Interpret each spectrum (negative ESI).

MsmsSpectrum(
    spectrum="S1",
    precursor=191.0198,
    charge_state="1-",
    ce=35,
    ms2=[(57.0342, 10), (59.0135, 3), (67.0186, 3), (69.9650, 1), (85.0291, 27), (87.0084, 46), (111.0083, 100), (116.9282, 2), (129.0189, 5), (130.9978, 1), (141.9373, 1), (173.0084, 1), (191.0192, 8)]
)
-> [M-H]- of Citric acid (C6H8O7); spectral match. O=C(O)CC(O)(CC(=O)O)C(=O)O. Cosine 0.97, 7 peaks. RT 0.1 min.
Fragment ions: 57.0342 = C3H5O-; 59.0135 = C2H3O2- acetate or sugar cross-ring ion; 67.0186 = C4H3O-; 85.0291 = C4H5O2-; 87.0084 = C3H3O3-; 111.0083 = C5H3O3- loss of CH4O4; 129.0189 = C5H5O4- loss of CH2O3; 191.0192 = C6H7O7- precursor

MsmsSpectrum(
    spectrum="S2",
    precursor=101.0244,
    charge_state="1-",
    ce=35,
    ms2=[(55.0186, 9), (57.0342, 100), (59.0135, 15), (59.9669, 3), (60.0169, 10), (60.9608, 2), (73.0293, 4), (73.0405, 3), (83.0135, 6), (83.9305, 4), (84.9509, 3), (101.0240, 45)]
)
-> Ion formula C4H5O3-; adduct and structure open. RT 0.1 min.
Fragment ions: 55.0186 = C3H3O- loss of CH2O2; 57.0342 = C3H5O- loss of CO2; 59.0135 = C2H3O2- loss of C2H2O; 83.0135 = C4H3O2- loss of H2O; 101.0240 = C4H5O3- precursor

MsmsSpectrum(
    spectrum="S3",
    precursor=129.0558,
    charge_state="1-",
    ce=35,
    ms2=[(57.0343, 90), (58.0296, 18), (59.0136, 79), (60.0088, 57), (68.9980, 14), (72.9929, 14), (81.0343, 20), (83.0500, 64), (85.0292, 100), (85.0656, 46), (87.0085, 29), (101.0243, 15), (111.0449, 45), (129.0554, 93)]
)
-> Ion formula C6H9O3-; adduct and structure open. RT 0.1 min.
Fragment ions: 57.0343 = C3H5O- loss of C3H4O2; 59.0136 = C2H3O2- loss of C4H6O; 68.9980 = C3HO2- loss of C3H8O; 72.9929 = C2HO3- loss of C4H8; 81.0343 = C5H5O- loss of CH4O2; 83.0500 = C5H7O- loss of CH2O2; 85.0292 = C4H5O2- loss of C2H4O; 85.0656 = C5H9O- loss of CO2; 87.0085 = C3H3O3- loss of C3H6; 101.0243 = C4H5O3- loss of C2H4; 111.0449 = C6H7O2- loss of H2O; 129.0554 = C6H9O3- precursor

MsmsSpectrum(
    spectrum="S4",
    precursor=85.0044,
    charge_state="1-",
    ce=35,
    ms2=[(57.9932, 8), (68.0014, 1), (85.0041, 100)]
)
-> Likely formula C2H2N2O2 ([M-H]-, ion C2HN2O2-). RT 0.2 min.
Candidates for C2H2N2O2 [M-H]-, with the chance of each: 1-cyano-N-hydroxyformamide, N#CC(=O)NO (0.50); Furoxan, [O-][n+]1ccno1 (0.07); something else (0.43)
Fragment ions: 57.9932 = CNO2- loss of HCN; 68.0014 = C2N2O-•; 85.0041 = C2HN2O2- precursor

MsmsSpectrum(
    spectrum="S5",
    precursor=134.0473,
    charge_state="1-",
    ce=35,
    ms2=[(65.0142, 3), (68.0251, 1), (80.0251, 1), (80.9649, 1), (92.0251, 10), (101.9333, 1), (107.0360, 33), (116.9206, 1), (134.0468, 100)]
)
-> Neutral formula C5H5N5 ([M-H]-); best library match Adenine, SMILES Nc1ncnc2[nH]cnc12. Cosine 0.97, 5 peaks. RT 0.2 min.
Fragment ions: 65.0142 = C3HN2- loss of C2H3N3; 80.0251 = C3H2N3- loss of C2H2N2; 92.0251 = C4H2N3- loss of CH2N2; 107.0360 = C4H3N4- loss of HCN; 134.0468 = C5H4N5- precursor

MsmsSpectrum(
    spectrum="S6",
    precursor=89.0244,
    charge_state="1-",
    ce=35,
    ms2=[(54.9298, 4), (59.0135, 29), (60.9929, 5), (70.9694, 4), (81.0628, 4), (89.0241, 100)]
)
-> Likely formula C3H6O3 ([M-H]-, ion C3H5O3-). RT 0.4 min.
Candidates for C3H6O3 [M-H]-, with the chance of each: 3-hydroxypropionic acid, O=C(O)CCO (0.30); Methoxyacetic acid, COCC(=O)O (0.10); 2-(hydroxymethyl)oxiran-2-ol, OCC1(O)CO1 (0.08); something else (0.52)
Fragment ions: 59.0135 = C2H3O2- loss of CH2O; 60.9929 = CHO3- loss of C2H4; 89.0241 = C3H5O3- precursor

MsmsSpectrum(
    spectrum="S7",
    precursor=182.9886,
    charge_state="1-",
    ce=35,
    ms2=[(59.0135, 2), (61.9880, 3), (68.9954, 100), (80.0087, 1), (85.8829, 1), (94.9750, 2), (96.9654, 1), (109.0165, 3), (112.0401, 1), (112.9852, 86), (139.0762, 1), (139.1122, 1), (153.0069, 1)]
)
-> Ion formula C3HF6O2-; adduct and structure open. Class: Organooxygen compounds. RT 0.9 min.
Fragment ions: 68.9954 = CF3-; 112.9852 = C2F3O2- loss of CHF3

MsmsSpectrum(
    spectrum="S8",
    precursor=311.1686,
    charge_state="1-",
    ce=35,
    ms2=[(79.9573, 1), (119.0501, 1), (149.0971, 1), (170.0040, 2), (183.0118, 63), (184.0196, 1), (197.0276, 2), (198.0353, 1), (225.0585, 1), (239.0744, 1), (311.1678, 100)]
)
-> Likely formula C17H28O3S ([M-H]-, ion C17H27O3S-). RT 0.9 min.
Candidates for C17H28O3S [M-H]-, with the chance of each: 4-undecan-3-ylbenzenesulfonic acid, CCCCCCCCC(CC)c1ccc(S(=O)(=O)O)cc1 (0.13); 4-undecan-6-ylbenzenesulfonic acid, CCCCCC(CCCCC)c1ccc(S(=O)(=O)O)cc1 (0.11); C11-LAS, CCCCCCC(CCCC)c1ccc(S(=O)(=O)O)cc1 (0.07); 4-undecan-2-ylbenzenesulfonic acid, CCCCCCCCCC(C)c1ccc(S(=O)(=O)O)cc1 (0.07); something else (0.62)
Fragment ions: 183.0118 = C8H7O3S-; 311.1678 = C17H27O3S- precursor

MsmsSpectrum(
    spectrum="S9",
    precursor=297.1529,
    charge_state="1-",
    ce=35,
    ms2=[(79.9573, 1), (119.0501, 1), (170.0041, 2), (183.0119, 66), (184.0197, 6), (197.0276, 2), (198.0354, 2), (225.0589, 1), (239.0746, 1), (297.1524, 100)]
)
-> Likely formula C16H26O3S ([M-H]-, ion C16H25O3S-). RT 0.9 min.
Candidates for C16H26O3S [M-H]-, with the chance of each: 4-decan-3-ylbenzenesulfonic acid, CCCCCCCC(CC)c1ccc(S(=O)(=O)O)cc1 (0.09); 4-decan-2-ylbenzenesulfonic acid, CCCCCCCCC(C)c1ccc(S(=O)(=O)O)cc1 (0.07); 4-decylbenzenesulfonic acid, CCCCCCCCCCc1ccc(S(=O)(=O)O)cc1 (0.05); 4-decan-5-ylbenzenesulfonic acid, CCCCCC(CCCC)c1ccc(S(=O)(=O)O)cc1 (0.04); C10-LAS, CCCCCCC(CCC)c1ccc(S(=O)(=O)O)cc1 (0.04); something else (0.71)
Fragment ions: 183.0119 = C8H7O3S-; 297.1524 = C16H25O3S- precursor

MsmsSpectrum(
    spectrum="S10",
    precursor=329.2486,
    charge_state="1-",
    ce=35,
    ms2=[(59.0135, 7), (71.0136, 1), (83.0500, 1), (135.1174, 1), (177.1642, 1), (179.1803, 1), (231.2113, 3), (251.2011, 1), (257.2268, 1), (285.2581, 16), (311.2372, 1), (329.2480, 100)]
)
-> Likely formula C22H34O2 ([M-H]-, ion C22H33O2-). RT 0.9 min.
Fragment ions: 59.0135 = C2H3O2-; 83.0500 = C5H7O-; 231.2113 = C17H27- loss of C5H6O2; 251.2011 = C16H27O2- loss of C6H6; 285.2581 = C21H33- loss of CO2; 311.2372 = C22H31O- loss of H2O; 329.2480 = C22H33O2- precursor

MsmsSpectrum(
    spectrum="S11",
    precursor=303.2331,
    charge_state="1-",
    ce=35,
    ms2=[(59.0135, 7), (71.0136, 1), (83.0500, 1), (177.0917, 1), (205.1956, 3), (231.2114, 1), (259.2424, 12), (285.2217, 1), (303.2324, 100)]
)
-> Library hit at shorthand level: FA 20:4 | C20H32O2 | [M-H]-. The chain is known only by its carbons and double bonds. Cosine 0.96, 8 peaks. RT 0.9 min.
Fragment ions: 59.0135 = C2H3O2-; 71.0136 = C3H3O2-; 83.0500 = C5H7O-; 177.0917 = C11H13O2-; 205.1956 = C15H25- loss of C5H6O2; 231.2114 = C17H27- loss of C3H4O2; 259.2424 = C19H31- loss of CO2; 285.2217 = C20H29O- loss of H2O; 303.2324 = C20H31O2- precursor

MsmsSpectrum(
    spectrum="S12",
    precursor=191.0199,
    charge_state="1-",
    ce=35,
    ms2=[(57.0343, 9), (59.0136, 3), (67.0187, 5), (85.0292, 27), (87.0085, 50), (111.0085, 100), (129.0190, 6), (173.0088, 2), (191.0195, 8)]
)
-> Putatively Citric acid (C6H8O7, [M-H]-): O=C(O)CC(O)(CC(=O)O)C(=O)O. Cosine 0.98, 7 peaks. RT 1.0 min.
Fragment ions: 57.0343 = C3H5O-; 59.0136 = C2H3O2- acetate or sugar cross-ring ion; 67.0187 = C4H3O-; 85.0292 = C4H5O2-; 87.0085 = C3H3O3-; 111.0085 = C5H3O3- loss of CH4O4; 129.0190 = C5H5O4- loss of CH2O3; 191.0195 = C6H7O7- precursor

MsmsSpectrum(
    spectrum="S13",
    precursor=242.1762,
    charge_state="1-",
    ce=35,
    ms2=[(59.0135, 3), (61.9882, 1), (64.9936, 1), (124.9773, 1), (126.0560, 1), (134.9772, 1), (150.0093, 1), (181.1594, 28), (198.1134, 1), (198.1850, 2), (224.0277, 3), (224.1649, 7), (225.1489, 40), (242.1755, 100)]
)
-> Likely formula C13H25NO3 ([M-H]-, ion C13H24NO3-). RT 1.0 min.
Candidates for C13H25NO3 [M-H]-, with the chance of each: 13-amino-13-oxotridecanoic acid, NC(=O)CCCCCCCCCCCC(=O)O (in silico) (0.17); something else (0.83)
Fragment ions: 59.0135 = C2H3O2-; 181.1594 = C12H21O- loss of CH3NO2; 198.1850 = C12H24NO- loss of CO2; 224.1649 = C13H22NO2- loss of H2O; 225.1489 = C13H21O3- loss of NH3; 242.1755 = C13H24NO3- precursor

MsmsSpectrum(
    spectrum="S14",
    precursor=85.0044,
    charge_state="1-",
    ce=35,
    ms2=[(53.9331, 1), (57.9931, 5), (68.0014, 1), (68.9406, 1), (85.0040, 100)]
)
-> Likely formula C2H2N2O2 ([M-H]-, ion C2HN2O2-). RT 1.0 min.
Candidates for C2H2N2O2 [M-H]-, with the chance of each: 1-cyano-N-hydroxyformamide, N#CC(=O)NO (0.14); oxazirene-3-carboxamide, NC(=O)C1=NO1 (0.06); Furoxan, [O-][n+]1ccno1 (0.03); something else (0.77)
Fragment ions: 57.9931 = CNO2- loss of HCN; 68.0014 = C2N2O-•; 85.0040 = C2HN2O2- precursor

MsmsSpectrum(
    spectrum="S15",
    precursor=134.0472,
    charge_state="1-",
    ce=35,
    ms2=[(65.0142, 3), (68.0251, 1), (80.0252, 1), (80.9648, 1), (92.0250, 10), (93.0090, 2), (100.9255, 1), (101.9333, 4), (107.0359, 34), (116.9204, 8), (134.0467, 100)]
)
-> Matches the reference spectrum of Adenine. Formula C5H5N5, ion [M-H]-, structure Nc1ncnc2[nH]cnc12. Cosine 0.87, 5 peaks. RT 1.1 min.
Fragment ions: 65.0142 = C3HN2- loss of C2H3N3; 80.0252 = C3H2N3- loss of C2H2N2; 92.0250 = C4H2N3- loss of CH2N2; 107.0359 = C4H3N4- loss of HCN; 134.0467 = C5H4N5- precursor

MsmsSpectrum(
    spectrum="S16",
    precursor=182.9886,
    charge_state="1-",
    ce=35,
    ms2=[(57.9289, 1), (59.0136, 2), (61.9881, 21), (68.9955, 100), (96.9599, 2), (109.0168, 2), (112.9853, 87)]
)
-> Ion formula C3HF6O2-; adduct and structure open. RT 1.3 min.
Fragment ions: 68.9955 = CF3-; 112.9853 = C2F3O2- loss of CHF3

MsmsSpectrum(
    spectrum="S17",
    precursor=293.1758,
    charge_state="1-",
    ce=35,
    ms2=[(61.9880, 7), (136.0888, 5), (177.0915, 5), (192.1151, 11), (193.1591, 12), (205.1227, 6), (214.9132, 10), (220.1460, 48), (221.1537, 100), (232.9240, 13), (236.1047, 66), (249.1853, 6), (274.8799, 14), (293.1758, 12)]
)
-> Likely formula C17H26O4 ([M-H]-, ion C17H25O4-). RT 1.4 min.
Candidates for C17H26O4 [M-H]-, with the chance of each: CC(C)(C)C1=CC(O)(CCC(=O)O)C=C(C(C)(C)C)C1=O (0.30); 2-(3,5-ditert-butyl-4-hydroxyphenoxy)propanoic acid, CC(Oc1cc(C(C)(C)C)c(O)c(C(C)(C)C)c1)C(=O)O (0.04); CCOC(=O)C1=CC(O)(C(C)(C)C)C(=O)C(C(C)(C)C)=C1 (0.03); something else (0.63)
Fragment ions: 177.0915 = C11H13O2-; 192.1151 = C12H16O2-•; 193.1591 = C13H21O-; 205.1227 = C13H17O2- loss of C4H8O2; 220.1460 = C14H20O2-•; 221.1537 = C14H21O2- loss of C3H4O2; 236.1047 = C13H16O4-•; 249.1853 = C16H25O2- loss of CO2; 293.1758 = C17H25O4- precursor

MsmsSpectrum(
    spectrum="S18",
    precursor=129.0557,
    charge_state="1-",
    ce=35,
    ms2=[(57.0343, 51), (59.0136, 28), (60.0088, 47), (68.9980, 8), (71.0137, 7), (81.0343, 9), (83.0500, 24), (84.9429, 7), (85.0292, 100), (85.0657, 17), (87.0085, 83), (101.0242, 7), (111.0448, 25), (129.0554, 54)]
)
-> Ion formula C6H9O3-; adduct and structure open. RT 1.6 min.
Fragment ions: 57.0343 = C3H5O- loss of C3H4O2; 59.0136 = C2H3O2- loss of C4H6O; 68.9980 = C3HO2- loss of C3H8O; 71.0137 = C3H3O2- loss of C3H6O; 81.0343 = C5H5O- loss of CH4O2; 83.0500 = C5H7O- loss of CH2O2; 85.0292 = C4H5O2- loss of C2H4O; 85.0657 = C5H9O- loss of CO2; 87.0085 = C3H3O3- loss of C3H6; 101.0242 = C4H5O3- loss of C2H4; 111.0448 = C6H7O2- loss of H2O; 129.0554 = C6H9O3- precursor

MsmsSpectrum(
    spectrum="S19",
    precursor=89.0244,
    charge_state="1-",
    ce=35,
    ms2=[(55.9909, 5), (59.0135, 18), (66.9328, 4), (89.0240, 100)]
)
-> Likely formula C3H6O3 ([M-H]-, ion C3H5O3-). RT 1.9 min.
Candidates for C3H6O3 [M-H]-, with the chance of each: 3-hydroxypropionic acid, O=C(O)CCO (0.36); Methoxyacetic acid, COCC(=O)O (0.10); 3-(hydroxymethyl)oxiran-2-ol, OCC1OC1O (0.09); something else (0.45)
Fragment ions: 59.0135 = C2H3O2- loss of CH2O; 89.0240 = C3H5O3- precursor

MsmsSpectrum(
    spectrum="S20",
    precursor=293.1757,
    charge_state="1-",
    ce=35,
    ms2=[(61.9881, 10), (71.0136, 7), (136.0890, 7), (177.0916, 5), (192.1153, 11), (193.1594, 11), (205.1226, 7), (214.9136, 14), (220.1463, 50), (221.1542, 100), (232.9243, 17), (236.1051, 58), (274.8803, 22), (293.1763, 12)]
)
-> Ion formula C17H25O4-; adduct and structure open. RT 2.0 min.
Fragment ions: 71.0136 = C3H3O2-; 177.0916 = C11H13O2-; 192.1153 = C12H16O2-•; 193.1594 = C13H21O-; 205.1226 = C13H17O2- loss of C4H8O2; 220.1463 = C14H20O2-•; 221.1542 = C14H21O2- loss of C3H4O2; 236.1051 = C13H16O4-•; 293.1763 = C17H25O4- precursor

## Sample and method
Source: Homo sapiens
MS platform: Thermo Orbitrap Fusion Lumos Tribrid
Preparation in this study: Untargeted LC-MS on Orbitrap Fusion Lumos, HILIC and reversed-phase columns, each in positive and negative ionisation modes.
This injection: clinical group: leukemia; material: pre-infusion CD19 CAR-T cells; method: HILIC negative mode; sample source: CAR-T cells; outcome: Long term responders
Dataset: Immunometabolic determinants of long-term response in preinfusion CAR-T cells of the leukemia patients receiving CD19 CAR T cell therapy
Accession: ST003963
